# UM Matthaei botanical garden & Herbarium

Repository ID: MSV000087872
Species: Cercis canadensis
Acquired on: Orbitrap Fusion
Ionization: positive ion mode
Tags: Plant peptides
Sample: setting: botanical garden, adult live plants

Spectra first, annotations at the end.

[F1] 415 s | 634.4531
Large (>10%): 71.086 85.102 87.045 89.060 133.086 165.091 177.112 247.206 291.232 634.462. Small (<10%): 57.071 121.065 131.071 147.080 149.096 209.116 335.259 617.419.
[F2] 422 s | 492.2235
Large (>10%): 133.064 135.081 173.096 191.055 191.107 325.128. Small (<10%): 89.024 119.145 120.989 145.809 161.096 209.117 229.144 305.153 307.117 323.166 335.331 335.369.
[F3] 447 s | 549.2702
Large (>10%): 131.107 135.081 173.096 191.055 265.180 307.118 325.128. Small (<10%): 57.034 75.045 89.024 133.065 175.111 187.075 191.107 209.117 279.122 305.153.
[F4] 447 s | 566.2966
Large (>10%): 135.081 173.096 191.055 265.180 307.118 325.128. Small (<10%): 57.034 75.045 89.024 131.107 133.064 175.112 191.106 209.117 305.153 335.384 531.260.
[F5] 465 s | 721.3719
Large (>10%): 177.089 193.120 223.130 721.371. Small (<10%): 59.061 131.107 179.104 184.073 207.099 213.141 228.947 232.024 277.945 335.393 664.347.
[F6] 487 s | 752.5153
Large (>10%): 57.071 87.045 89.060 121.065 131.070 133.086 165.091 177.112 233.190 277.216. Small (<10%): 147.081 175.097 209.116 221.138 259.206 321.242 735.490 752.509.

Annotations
F1 (634.4531): Ion formula C33H64NO10+; adduct and structure open. (p = 1.00).
Assigned peaks: m/z 57.071 C4H9+; m/z 71.086 C5H11+; m/z 85.102 C6H13+; m/z 87.045 C4H7O2+; m/z 89.060 C4H9O2+; m/z 121.065 C8H9O+; m/z 131.071 C6H11O3+; m/z 133.086 C6H13O3+; m/z 147.080 C10H11O+; m/z 149.096 C10H13O+; m/z 165.091 C10H13O2+; m/z 177.112 C8H17O4+; m/z 247.206 C17H27O+; m/z 291.232 C19H31O2+; m/z 335.259 C21H35O3+
F2 (492.2235): C25H34NO9+; most likely C25H30O9 as [M+NH4]+. No structure assigned. Class: Benzene and substituted derivatives.
Assigned peaks: m/z 133.064 C9H9O+; m/z 135.081 C9H11O+; m/z 161.096 C11H13O+; m/z 173.096 C12H13O+; m/z 191.055 C7H11O6+; m/z 191.107 C12H15O2+; m/z 307.117 C16H19O6+; m/z 323.166 C21H23O3+; m/z 325.128 C16H21O7+
F3 (549.2702): Tentative composition C29H41O10+. (p = 0.51).
Assigned peaks: m/z 57.034 C3H5O+; m/z 75.045 C3H7O2+; m/z 131.107 C7H15O2+; m/z 133.065 C9H9O+; m/z 135.081 C9H11O+; m/z 173.096 C12H13O+; m/z 191.055 C7H11O6+; m/z 191.107 C12H15O2+; m/z 209.117 C12H17O3+; m/z 265.180 C16H25O3+; m/z 307.118 C16H19O6+; m/z 325.128 C16H21O7+
F4 (566.2966): C29H44NO10+; most likely C29H40O10 as [M+NH4]+. No structure assigned. Class: Benzene and substituted derivatives.
Assigned peaks: m/z 131.107 C7H15O2+; m/z 135.081 C9H11O+; m/z 173.096 C12H13O+; m/z 191.055 C7H11O6+; m/z 191.106 C12H15O2+; m/z 209.117 C12H17O3+; m/z 265.180 C16H25O3+; m/z 307.118 C16H19O6+; m/z 325.128 C16H21O7+
F5 (721.3719): C43H54NaO8+; most likely C43H54O8 as [M+Na]+. No structure assigned. Class: Benzene and substituted derivatives. Another ion of the same compound would help confirm this.
Assigned peaks: m/z 131.107 C7H15O2+; m/z 177.089 C9H14NaO2+; m/z 179.104 C9H16NaO2+; m/z 184.073 C9H12O4+•; m/z 193.120 C10H18NaO2+; m/z 207.099 C10H16NaO3+; m/z 223.130 C11H20NaO3+; m/z 721.371 precursor
F6 (752.5153): C38H74NO13+; most likely C38H70O13 as [M+NH4]+. No structure assigned.
Assigned peaks: m/z 57.071 C4H9+; m/z 87.045 C4H7O2+; m/z 89.060 C4H9O2+; m/z 121.065 C8H9O+; m/z 131.070 C6H11O3+; m/z 133.086 C6H13O3+; m/z 147.081 C10H11O+; m/z 165.091 C10H13O2+; m/z 175.097 C8H15O4+; m/z 177.112 C8H17O4+; m/z 221.138 C10H21O5+; m/z 233.190 C16H25O+; m/z 259.206 C18H27O+; m/z 277.216 C18H29O2+; m/z 321.242 C20H33O3+; m/z 735.490 C38H71O13+; m/z 752.509 precursor
Structure candidates for C38H70O13 [M+NH4]+, most likely first: CC(C)(C)CC(C)(C)c1ccc(OCCOCCOCCOCCOCCOCCOCCOCCOCCOCCOCCOCCO)cc1 (48%); CCCCCCCCc1ccc(OCCOCCOCCOCCOCCOCCOCCOCCOCCOCCOCCOCCO)cc1 (12%); none of these (40%)
